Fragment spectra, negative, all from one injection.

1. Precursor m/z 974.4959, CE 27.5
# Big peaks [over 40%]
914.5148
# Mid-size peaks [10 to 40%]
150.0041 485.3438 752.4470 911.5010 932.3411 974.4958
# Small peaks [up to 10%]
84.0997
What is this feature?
No confident match or formula.

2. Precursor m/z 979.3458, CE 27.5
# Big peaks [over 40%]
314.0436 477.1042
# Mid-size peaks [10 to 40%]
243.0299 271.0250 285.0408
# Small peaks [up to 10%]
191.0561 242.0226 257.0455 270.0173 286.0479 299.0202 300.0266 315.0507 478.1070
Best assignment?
No annotation.

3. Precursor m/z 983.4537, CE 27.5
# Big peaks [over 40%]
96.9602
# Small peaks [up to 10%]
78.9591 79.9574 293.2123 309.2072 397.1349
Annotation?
Unassigned.

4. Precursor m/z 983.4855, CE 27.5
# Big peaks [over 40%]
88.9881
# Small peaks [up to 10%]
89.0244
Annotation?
Unknown.

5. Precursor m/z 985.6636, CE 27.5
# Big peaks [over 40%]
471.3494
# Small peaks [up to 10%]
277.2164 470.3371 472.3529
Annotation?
Unassigned.

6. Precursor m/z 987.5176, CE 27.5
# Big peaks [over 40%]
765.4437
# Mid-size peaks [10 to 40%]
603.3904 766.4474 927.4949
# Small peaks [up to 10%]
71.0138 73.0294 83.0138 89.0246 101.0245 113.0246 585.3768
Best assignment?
C49H79O20-; most likely C47H76O18 as [M+CH3COO]-. No structure assigned. Confidence 0.97.
Peak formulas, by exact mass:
  71.0138 = C3H3O2-
  101.0245 = C4H5O3-
  113.0246 = C5H5O3-
  603.3904 = C35H55O8-
  765.4437 = C41H65O13-

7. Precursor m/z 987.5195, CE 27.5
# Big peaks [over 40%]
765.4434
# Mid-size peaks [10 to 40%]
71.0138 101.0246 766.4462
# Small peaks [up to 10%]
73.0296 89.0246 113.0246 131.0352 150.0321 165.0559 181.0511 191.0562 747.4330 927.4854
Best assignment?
C49H79O20-; most likely C47H76O18 as [M+CH3COO]-. No structure assigned. Confidence 0.94.
Peak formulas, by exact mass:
  71.0138 = C3H3O2-
  89.0246 = C3H5O3-
  101.0246 = C4H5O3-
  113.0246 = C5H5O3-
  131.0352 = C5H7O4-
  747.4330 = C41H63O12-
  765.4434 = C41H65O13-

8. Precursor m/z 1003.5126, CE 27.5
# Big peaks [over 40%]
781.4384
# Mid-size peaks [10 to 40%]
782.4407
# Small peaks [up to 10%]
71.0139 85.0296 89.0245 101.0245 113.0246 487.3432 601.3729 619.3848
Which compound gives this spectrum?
C49H79O21-; most likely C47H76O19 as [M+CH3COO]-. No structure assigned. Confidence 0.98.
Peak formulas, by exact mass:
  71.0139 = C3H3O2-
  89.0245 = C3H5O3-
  101.0245 = C4H5O3-
  619.3848 = C35H55O9-
  781.4384 = C41H65O14-

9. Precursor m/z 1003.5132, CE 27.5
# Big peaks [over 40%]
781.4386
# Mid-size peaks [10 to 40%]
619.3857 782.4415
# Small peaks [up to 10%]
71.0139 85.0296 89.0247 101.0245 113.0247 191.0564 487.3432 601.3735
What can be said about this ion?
C49H79O21-; most likely C47H76O19 as [M+CH3COO]-. No structure assigned. Confidence 0.98.
Peak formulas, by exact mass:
  71.0139 = C3H3O2-
  85.0296 = C4H5O2-
  89.0247 = C3H5O3-
  101.0245 = C4H5O3-
  487.3432 = C30H47O5-
  619.3857 = C35H55O9-
  781.4386 = C41H65O14-

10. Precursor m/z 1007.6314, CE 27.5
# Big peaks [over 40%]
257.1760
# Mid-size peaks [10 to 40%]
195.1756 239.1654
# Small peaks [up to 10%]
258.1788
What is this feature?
No annotation.

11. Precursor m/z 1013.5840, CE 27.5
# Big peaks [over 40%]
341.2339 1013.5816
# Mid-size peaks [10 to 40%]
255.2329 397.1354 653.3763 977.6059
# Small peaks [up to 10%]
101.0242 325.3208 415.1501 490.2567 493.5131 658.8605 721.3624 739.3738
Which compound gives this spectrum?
No confident match or formula.

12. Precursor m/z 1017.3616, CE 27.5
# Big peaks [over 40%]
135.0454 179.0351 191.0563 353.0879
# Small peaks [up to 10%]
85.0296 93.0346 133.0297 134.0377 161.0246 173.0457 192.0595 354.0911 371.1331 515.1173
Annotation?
Unknown.

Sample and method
Species named by the depositors: Ilex latifolia
Mass spectrometer: Q Exactive
Project: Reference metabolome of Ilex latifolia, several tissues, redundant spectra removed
